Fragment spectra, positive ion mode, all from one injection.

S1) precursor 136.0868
strong (>30%): 136.087 [C7H10N3+ (precursor)]
medium (5-30%): 119.060 [C7H7N2+ loss of NH3] 109.076 [C6H9N2+ loss of HCN] 96.068 95.060 [C5H7N2+ loss of C2H3N] 68.050 [C4H6N+ loss of C3H4N2]
weak (<5%): 93.045 [C5H5N2+ loss of C2H5N] 58.957 54.034 [C3H4N+ loss of C4H6N2]
The ion is C7H10N3+. RT 17.3 min.

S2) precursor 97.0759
strong (>30%): 97.076 [C5H9N2+ (precursor)]
medium (5-30%): 82.052 80.049 [C5H6N+ loss of NH3] 70.065 [C4H8N+ loss of HCN] 56.050 [C3H6N+ loss of C2H3N]
weak (<5%): 69.045 [C3H5N2+ loss of C2H4] 68.050 [C4H6N+ loss of CH3N] 57.058 55.055 [C4H7+ loss of CH2N2] 54.034 [C3H4N+ loss of C2H5N]
The ion is C5H9N2+. RT 17.2 min.

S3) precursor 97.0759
strong (>30%): 97.076 [C5H9N2+ (precursor)]
medium (5-30%): 82.052 80.049 [C5H6N+ loss of NH3] 70.065 [C4H8N+ loss of HCN] 56.050 [C3H6N+ loss of C2H3N]
weak (<5%): 86.975 86.869 57.058
The ion is C5H9N2+. RT 16.8 min.

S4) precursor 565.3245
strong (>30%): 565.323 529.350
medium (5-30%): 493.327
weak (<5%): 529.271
No confident match or formula. RT 17.4 min.

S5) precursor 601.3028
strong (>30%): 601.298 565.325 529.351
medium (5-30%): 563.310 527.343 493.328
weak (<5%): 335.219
No annotation. RT 16.1 min.

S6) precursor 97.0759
strong (>30%): 97.076 [C5H9N2+ (precursor)]
medium (5-30%): 82.001 80.049 [C5H6N+ loss of NH3] 78.969 70.065 [C4H8N+ loss of HCN] 56.050 [C3H6N+ loss of C2H3N]
weak (<5%): 77.937
The ion is C5H9N2+. RT 16.2 min.

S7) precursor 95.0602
strong (>30%): 95.060 [C5H7N2+ (precursor)] 68.050 [C4H6N+ loss of HCN]
medium (5-30%): 67.054 54.034 [C3H4N+ loss of C2H3N] 53.998
The ion is C5H7N2+. RT 16.7 min.

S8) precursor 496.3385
strong (>30%): 496.336 [C24H51NO7P+ (precursor)] 184.073 [C5H15NO4P+] 104.107 [C5H14NO+]
medium (5-30%): 478.332 455.311 [C22H48O7P+ loss of C2H3N] 86.096 [C5H12N+]
weak (<5%): 469.754 469.682 330.690 302.373 267.727 258.110
Lipid: LPC 16:0 (C24H50NO7P, [M+H]+). RT 16.1 min.

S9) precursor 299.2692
strong (>30%): 256.263 [C16H34NO+ loss of HNCO] 61.040
medium (5-30%): 299.269 [C17H35N2O2+ (precursor)] 258.270 239.237 [C16H31O+ loss of CH4N2O] 95.086 [C7H11+] 85.101 [C6H13+] 71.086 [C5H11+] 57.070 [C4H9+]
weak (<5%): 123.117 109.101 [C8H13+] 97.101 83.086 [C6H11+] 81.070
Likely formula C17H34N2O2 ([M+H]+, ion C17H35N2O2+). RT 15.9 min.
Candidates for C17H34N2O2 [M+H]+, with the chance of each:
  N-carbamoylhexadecanamide, CCCCCCCCCCCCCCCC(=O)NC(N)=O (0.27)
  none of these (0.73)

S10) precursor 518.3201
strong (>30%): 459.247 [C21H41NaO7P+ loss of C3H9N] 104.107 [C5H14NO+]
medium (5-30%): 518.320 [C24H50NNaO7P+ (precursor)] 313.274 [C19H37O3+] 146.982 [C2H5NaO4P+] 86.096 [C5H12N+]
weak (<5%): 482.362 459.314 184.073 51.027
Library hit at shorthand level: LPC 16:0 | C24H50NO7P | [M+Na]+. Branching and the place of the chain on the backbone are not determined. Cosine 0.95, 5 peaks. RT 16.5 min.

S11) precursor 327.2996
strong (>30%): 284.294 [C18H38NO+ loss of HNCO] 61.040
medium (5-30%): 327.300 [C19H39N2O2+ (precursor)] 71.085 [C5H11+] 57.070 [C4H9+]
weak (<5%): 267.268 [C18H35O+ loss of CH4N2O] 165.862 111.117 97.101 97.092 95.085 [C7H11+] 85.101 81.070 [C6H9+] 80.880
Likely formula C19H38N2O2 ([M+H]+, ion C19H39N2O2+). RT 17.2 min.
Candidates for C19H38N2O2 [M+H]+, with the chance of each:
  N-carbamoyloctadecanamide, CCCCCCCCCCCCCCCCCC(=O)NC(N)=O (0.21)
  none of these (0.79)

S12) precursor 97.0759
strong (>30%): 97.076 [C5H9N2+ (precursor)]
medium (5-30%): 82.052 80.049 [C5H6N+ loss of NH3] 70.065 [C4H8N+ loss of HCN] 56.050 [C3H6N+ loss of C2H3N]
weak (<5%): 68.996 57.058 54.034 [C3H4N+ loss of C2H5N]
The ion is C5H9N2+. RT 17.1 min.

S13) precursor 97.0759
strong (>30%): 97.076 [C5H9N2+ (precursor)]
medium (5-30%): 70.065 [C4H8N+ loss of HCN] 56.050 [C3H6N+ loss of C2H3N]
weak (<5%): 80.050 [C5H6N+ loss of NH3] 72.056 69.900 60.944
The ion is C5H9N2+. RT 17.3 min.

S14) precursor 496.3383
strong (>30%): 496.339 [C24H51NO7P+ (precursor)] 184.073 [C5H15NO4P+] 104.107 [C5H14NO+]
medium (5-30%): 478.328 [C24H49NO6P+ loss of H2O] 455.310 313.273 [C19H37O3+] 86.096 [C5H12N+]
weak (<5%): 164.132 60.081
lysophosphatidylcholine; LPC 16:0; C24H50NO7P; [M+H]+. RT 16.5 min.

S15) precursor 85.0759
strong (>30%): 85.076 [C4H9N2+ (precursor)]
medium (5-30%): 68.050 [C4H6N+ loss of NH3] 58.065 [C3H8N+ loss of HCN] 57.045 [C2H5N2+ loss of C2H4]
weak (<5%): 64.045 56.050 [C3H6N+ loss of CH3N]
The ion is C4H9N2+. RT 17.3 min.
Candidates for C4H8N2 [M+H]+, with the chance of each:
  4-aminobutanenitrile, N#CCCCN (0.11)
  2-methylpropane-1,3-diimine, CC(C=N)C=N (0.04)
  none of these (0.85)

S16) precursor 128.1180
strong (>30%): 128.118 [C6H14N3+ (precursor)] 111.092 [C6H11N2+ loss of NH3] 70.065 [C4H8N+ loss of C2H6N2]
medium (5-30%): 118.968 111.047 104.952 86.941 82.065 [C5H8N+ loss of CH6N2] 68.049 [C4H6N+ loss of C2H8N2] 61.055 60.044 59.930 58.065 [C3H8N+ loss of C3H6N2]
The ion is C6H14N3+. RT 16.4 min.

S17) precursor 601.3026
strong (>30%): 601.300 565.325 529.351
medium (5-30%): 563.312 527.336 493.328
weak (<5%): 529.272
Unassigned. RT 16.3 min.

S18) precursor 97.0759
strong (>30%): 97.076 [C5H9N2+ (precursor)]
medium (5-30%): 80.049 [C5H6N+ loss of NH3] 70.065 [C4H8N+ loss of HCN] 56.050 [C3H6N+ loss of C2H3N]
weak (<5%): 82.052 69.075 68.049 [C4H6N+ loss of CH3N] 64.051
The ion is C5H9N2+. RT 16.0 min.

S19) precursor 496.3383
strong (>30%): 496.340 [C24H51NO7P+ (precursor)] 184.073 [C5H15NO4P+] 104.107 [C5H14NO+]
medium (5-30%): 478.329 [C24H49NO6P+ loss of H2O] 455.308
weak (<5%): 313.272 [C19H37O3+] 86.096 [C5H12N+] 60.081
Fragments are those of a lysophosphatidylcholine. Mass fits LPC 16:0, C24H50NO7P, as [M+H]+. RT 16.0 min.

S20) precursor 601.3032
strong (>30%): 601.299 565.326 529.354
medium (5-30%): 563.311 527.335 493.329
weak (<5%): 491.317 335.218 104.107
Unknown. RT 16.6 min.

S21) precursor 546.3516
strong (>30%): 546.352 [C26H54NNaO7P+ (precursor)] 487.279 [C23H45NaO7P+ loss of C3H9N] 104.107 [C5H14NO+]
medium (5-30%): 341.305 [C21H41O3+] 146.982 [C2H5NaO4P+] 86.096 [C5H12N+]
weak (<5%): 487.352 445.102 184.073
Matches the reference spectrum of LPC 18:0: C26H54NO7P, ion [M+Na]+. Compound class: lysophosphatidylcholine. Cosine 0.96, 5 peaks. RT 17.4 min.

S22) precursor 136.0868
strong (>30%): 136.087 [C7H10N3+ (precursor)]
medium (5-30%): 109.076 [C6H9N2+ loss of HCN] 95.060 [C5H7N2+ loss of C2H3N] 91.054
The ion is C7H10N3+. RT 17.0 min.

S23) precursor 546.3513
strong (>30%): 546.352 [C26H54NNaO7P+ (precursor)] 487.279 [C23H45NaO7P+ loss of C3H9N] 104.107 [C5H14NO+]
medium (5-30%): 341.304 [C21H41O3+] 146.982 [C2H5NaO4P+] 86.096 [C5H12N+]
weak (<5%): 487.205
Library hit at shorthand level: LPC 18:0 | C26H54NO7P | [M+Na]+. The spectrum gives chain length, not branching or attachment site. Compound class: lysophosphatidylcholine. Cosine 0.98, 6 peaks. RT 17.2 min.

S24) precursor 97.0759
strong (>30%): 97.076 [C5H9N2+ (precursor)]
medium (5-30%): 80.049 [C5H6N+ loss of NH3] 70.065 [C4H8N+ loss of HCN] 56.050 [C3H6N+ loss of C2H3N]
weak (<5%): 82.052 68.050 [C4H6N+ loss of CH3N] 57.058 54.034 [C3H4N+ loss of C2H5N]
The ion is C5H9N2+. RT 16.7 min.

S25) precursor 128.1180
strong (>30%): 111.092 [C6H11N2+ loss of NH3] 70.065 [C4H8N+ loss of C2H6N2]
medium (5-30%): 128.118 [C6H14N3+ (precursor)] 118.967 117.995 104.952 86.941 82.065 [C5H8N+ loss of CH6N2] 77.042 68.049 [C4H6N+ loss of C2H8N2] 58.066 [C3H8N+ loss of C3H6N2]
weak (<5%): 54.045
The ion is C6H14N3+. RT 16.0 min.

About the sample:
Species: Homo sapiens
Preparation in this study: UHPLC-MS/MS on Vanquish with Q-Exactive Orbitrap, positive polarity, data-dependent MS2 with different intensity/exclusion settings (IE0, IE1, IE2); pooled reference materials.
Material: vaginal fluid
Method: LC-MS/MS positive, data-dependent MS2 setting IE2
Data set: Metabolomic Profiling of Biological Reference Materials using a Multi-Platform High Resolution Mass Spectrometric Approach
